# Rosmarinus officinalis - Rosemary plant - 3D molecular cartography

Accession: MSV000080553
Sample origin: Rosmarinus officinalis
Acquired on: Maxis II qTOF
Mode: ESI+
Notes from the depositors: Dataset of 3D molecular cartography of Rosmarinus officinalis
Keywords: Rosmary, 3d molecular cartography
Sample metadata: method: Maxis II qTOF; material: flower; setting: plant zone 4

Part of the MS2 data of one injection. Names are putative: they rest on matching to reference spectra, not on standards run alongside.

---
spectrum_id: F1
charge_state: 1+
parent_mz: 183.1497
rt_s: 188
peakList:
  72.081: 39  # C4H10N+
  156.139: 100  # C9H18NO+
  183.149: 79  # precursor
Assignment: C10H19N2O+; most likely C10H18N2O as [M+H]+. No structure assigned. Confidence 0.99.

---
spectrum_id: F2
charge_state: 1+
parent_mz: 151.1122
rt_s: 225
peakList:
  91.056: 1
  94.041: 2
  107.048: 1
  107.085: 3
  109.065: 100  # C7H9O+
  109.102: 3
  123.080: 18  # C8H11O+
  123.116: 5  # C9H15+
  133.098: 2
  151.112: 62  # precursor
Assignment: Composition C10H15O+; not identified further. Confidence 0.92.

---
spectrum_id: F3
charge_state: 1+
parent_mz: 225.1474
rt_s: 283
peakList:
  91.057: 4
  93.069: 7  # C7H9+
  95.088: 11
  105.073: 35
  109.099: 20
  111.082: 9
  123.077: 11
  131.131: 7
  133.059: 7
  133.099: 36
  133.987: 2
  137.061: 11  # C8H9O2+
  141.133: 13
  142.122: 2
  147.117: 42  # C11H15+
  151.113: 100  # C10H15O+
  153.154: 4
  164.915: 6
  165.124: 17
  169.085: 40  # C9H13O3+
  169.108: 11
  175.109: 28
  193.122: 19  # C12H17O2+
  197.152: 7  # C12H21O2+
  207.139: 57  # C13H19O2+
  208.171: 2
  225.150: 79  # precursor
Assignment: C13H21O3+; most likely C13H20O3 as [M+H]+. No structure assigned. Confidence 0.94.
Candidates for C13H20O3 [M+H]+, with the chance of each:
- Methyl jasmonate, CCC=CCC1C(=O)CCC1CC(=O)OC 0.07
- methyl 2-(3-oxo-2-pent-3-enylcyclopentyl)acetate, CC=CCCC1C(=O)CCC1CC(=O)OC 0.04
- other 0.89

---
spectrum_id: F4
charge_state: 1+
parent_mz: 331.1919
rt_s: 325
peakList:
  173.059: 5  # C11H9O2+
  175.075: 1  # C11H11O2+
  183.079: 1  # C13H11O+
  187.075: 3  # C12H11O2+
  191.107: 8  # C12H15O2+
  197.095: 5  # C14H13O+
  197.134: 1  # C15H17+
  199.111: 1  # C14H15O+
  200.083: 2
  203.106: 3  # C13H15O2+
  205.120: 2  # C13H17O2+
  211.111: 1  # C15H15O+
  215.106: 26  # C14H15O2+
  217.125: 1
  225.127: 7  # C16H17O+
  227.103: 1
  229.121: 5  # C15H17O2+
  242.128: 1
  243.137: 12  # C16H19O2+
  245.154: 2  # C16H21O2+
  249.112: 2  # C14H17O4+
  257.188: 2  # C18H25O+
  261.108: 1
  263.122: 1
  267.174: 20  # C19H23O+
  271.134: 2  # C17H19O3+
  271.167: 2  # C18H23O2+
  275.129: 2  # C16H19O4+
  285.185: 100  # C19H25O2+
  286.188: 2
  287.199: 2  # C19H27O2+
  289.143: 4  # C17H21O4+
  303.195: 16  # C19H27O3+
  303.240: 1
  313.179: 3  # C20H25O3+
  331.191: 86  # precursor
Assignment: C20H26O4, seen as [M+H]+. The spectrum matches carnosol, c12c(cc(C(C)C)c(O)c1O)C1CC3C(C)(C)CCCC23C(=O)O1 (MSI level 2). Regioisomers cannot be ruled out by MS2.

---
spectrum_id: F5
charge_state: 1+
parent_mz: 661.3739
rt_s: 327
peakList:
  169.067: 4
  195.809: 2
  207.103: 5  # C12H15O3+
  215.100: 15
  217.117: 4
  219.137: 4  # C14H19O2+
  225.125: 4  # C16H17O+
  226.095: 4
  233.165: 5
  239.178: 4
  245.161: 3
  257.106: 4
  257.186: 4
  267.174: 19  # C19H23O+
  271.127: 4
  285.036: 5
  285.183: 62  # C19H25O2+
  286.178: 4
  295.159: 5
  303.223: 6
  304.203: 5
  331.191: 100  # C20H27O4+
Assignment: Composition C40H53O8+; not identified further. Confidence 0.97.

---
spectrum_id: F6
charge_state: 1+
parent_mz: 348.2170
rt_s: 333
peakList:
  95.084: 4  # C7H11+
  169.100: 3
  173.057: 9
  185.097: 4
  187.090: 4
  191.105: 9  # C12H15O2+
  197.094: 13
  197.130: 3
  200.081: 8
  201.090: 6  # C13H13O2+
  203.104: 6  # C13H15O2+
  205.123: 9  # C13H17O2+
  209.092: 3
  211.108: 5
  215.107: 32  # C14H15O2+
  217.088: 3
  217.127: 6
  225.121: 11
  229.120: 8  # C15H17O2+
  229.989: 2
  242.130: 5
  243.135: 22  # C16H19O2+
  245.153: 3
  267.173: 49  # C19H23O+
  271.168: 4  # C18H23O2+
  275.124: 3
  283.896: 2
  285.184: 100  # C19H25O2+
  286.186: 4
  286.205: 3
  289.144: 6  # C17H21O4+
  303.193: 10  # C19H27O3+
  304.193: 2
  313.178: 3
  319.167: 2
  331.189: 75  # C20H27O4+
Assignment: Composition C20H30NO4+; not identified further. Confidence 1.00.

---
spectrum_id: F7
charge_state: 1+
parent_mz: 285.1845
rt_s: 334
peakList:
  149.061: 10
  165.089: 5
  167.085: 10  # C13H11+
  169.056: 8
  169.103: 13
  173.056: 30
  179.085: 14
  182.066: 11
  185.096: 12  # C13H13O+
  187.079: 13
  197.097: 44  # C14H13O+
  197.130: 14
  200.084: 14
  201.112: 25
  203.105: 16  # C13H15O2+
  215.104: 63
  225.119: 13
  231.136: 13  # C15H19O2+
  239.144: 10  # C17H19O+
  242.131: 30
  243.139: 48  # C16H19O2+
  257.167: 12
  267.174: 68  # C19H23O+
  285.185: 100  # precursor
Assignment: Composition C19H25O2+; not identified further. Possibly formed in the source. Confidence 0.93.

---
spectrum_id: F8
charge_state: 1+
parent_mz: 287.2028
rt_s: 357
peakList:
  103.055: 1
  109.102: 1
  123.043: 1
  131.049: 2
  137.059: 1
  149.060: 21  # C9H9O2+
  157.065: 6  # C11H9O+
  158.071: 1
  161.063: 2
  163.074: 17  # C10H11O2+
  165.091: 6  # C10H13O2+
  171.079: 3  # C12H11O+
  173.098: 2
  175.075: 24  # C11H11O2+
  179.105: 3  # C11H15O2+
  183.080: 1
  184.090: 1
  185.094: 5
  185.124: 1
  189.090: 8  # C12H13O2+
  191.106: 73  # C12H15O2+
  192.113: 2
  199.114: 2
  202.098: 4
  203.106: 8  # C13H15O2+
  205.122: 62  # C13H17O2+
  214.134: 6
  217.122: 58  # C14H17O2+
  218.125: 1
  227.143: 7  # C16H19O+
  231.139: 11  # C15H19O2+
  243.133: 2
  245.154: 58  # C16H21O2+
  245.186: 3
  269.188: 6  # C19H25O+
  287.200: 100  # precursor
Assignment: Composition C19H27O2+; not identified further. Confidence 0.99.

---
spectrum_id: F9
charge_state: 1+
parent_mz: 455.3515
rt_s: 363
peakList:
  95.084: 12
  107.085: 11  # C8H11+
  109.097: 9
  115.054: 7  # C9H7+
  124.126: 6
  159.116: 8  # C12H15+
  163.148: 10  # C12H19+
  170.107: 7
  173.136: 9
  177.163: 66  # C13H21+
  177.185: 7
  187.149: 20  # C14H19+
  189.163: 15  # C14H21+
  191.183: 11
  194.786: 6
  198.793: 6
  199.150: 8
  203.185: 27
  205.158: 100  # C14H21O+
  206.159: 9
  207.173: 17  # C14H23O+
  215.175: 17
  217.198: 8
  221.188: 8  # C15H25O+
  235.173: 9
  243.215: 7
  245.230: 9
  249.184: 6  # C16H25O2+
  269.218: 6
  285.185: 7  # C19H25O2+
  407.335: 6
  409.348: 67  # C29H45O+
  425.341: 9  # C29H45O2+
  425.372: 6
  437.335: 35
  455.354: 56  # precursor
Assignment: Composition C30H47O3+; not identified further. Confidence 1.00.
Candidates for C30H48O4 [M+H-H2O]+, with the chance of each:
- Hederagenin, CC1(C)CCC2(C(=O)O)CCC3(C)C(=CCC4C5(C)CCC(O)C(C)(CO)C5CCC43C)C2C1 0.26
- Corosolic acid, CC1CCC2(C(=O)O)CCC3(C)C(=CCC4C5(C)CC(O)C(O)C(C)(C)C5CCC43C)C2C1C 0.06
- other 0.68

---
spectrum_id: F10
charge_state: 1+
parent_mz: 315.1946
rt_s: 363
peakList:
  95.085: 14  # C7H11+
  109.102: 12  # C8H13+
  113.095: 25  # C7H13O+
  149.064: 12
  169.062: 7
  169.097: 9
  183.122: 7
  185.089: 9
  188.084: 10
  191.107: 34  # C12H15O2+
  197.095: 21  # C14H13O+
  199.111: 11  # C14H15O+
  205.087: 25  # C12H13O3+
  205.123: 33  # C13H17O2+
  208.088: 7
  213.091: 13  # C14H13O2+
  215.106: 63  # C14H15O2+
  217.124: 37
  219.110: 13
  223.113: 15
  227.105: 11  # C15H15O2+
  229.120: 7  # C15H17O2+
  231.102: 53  # C14H15O3+
  233.116: 12  # C14H17O3+
  235.124: 9
  237.125: 10  # C17H17O+
  241.119: 16
  245.121: 8
  254.130: 11
  255.139: 14  # C17H19O2+
  257.151: 32  # C17H21O2+
  267.134: 10
  279.177: 18
  287.200: 78  # C19H27O2+
  297.183: 100  # C20H25O2+
  315.195: 92  # precursor
Assignment: Composition C20H27O3+; not identified further. Confidence 1.00.

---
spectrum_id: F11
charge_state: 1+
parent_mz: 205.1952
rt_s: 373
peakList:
  81.069: 9  # C6H9+
  83.050: 7
  83.081: 8
  95.092: 8
  115.058: 7
  121.102: 100  # C9H13+
  135.115: 3
  149.032: 7
  149.130: 35
  160.108: 4
  163.074: 13
  163.156: 14
  205.192: 48
Assignment: Composition C15H25+; not identified further. Confidence 0.98.

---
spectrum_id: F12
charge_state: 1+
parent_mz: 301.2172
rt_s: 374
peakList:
  97.101: 6  # C7H13+
  131.048: 1
  148.052: 2
  149.061: 2
  162.067: 2
  163.076: 5  # C10H11O2+
  165.085: 1
  171.081: 1
  173.094: 2
  174.067: 2
  175.074: 3
  177.093: 3
  179.107: 2
  185.098: 1
  187.076: 1
  189.092: 3
  191.106: 34  # C12H15O2+
  193.125: 1
  199.113: 1
  201.093: 1
  202.097: 1
  203.105: 3
  205.122: 84  # C13H17O2+
  206.126: 1
  215.106: 1
  216.116: 2
  217.119: 6
  219.138: 58  # C14H19O2+
  220.140: 1
  227.143: 3
  231.137: 41  # C15H19O2+
  244.139: 1
  245.153: 9  # C16H21O2+
  259.169: 5  # C17H23O2+
  269.187: 2
  301.216: 100  # precursor
Assignment: Composition C20H29O2+; not identified further. Confidence 1.00.
Candidates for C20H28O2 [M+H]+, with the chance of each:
- C=C(C)c1cc2c(c(OC)c1O)C1(C)CCCC(C)(C)C1C2 0.09
- COc1c(C(C)C)cc2c(c1O)C1=C(CC2)C(C)(C)CCC1 (in silico) 0.03
- other 0.88
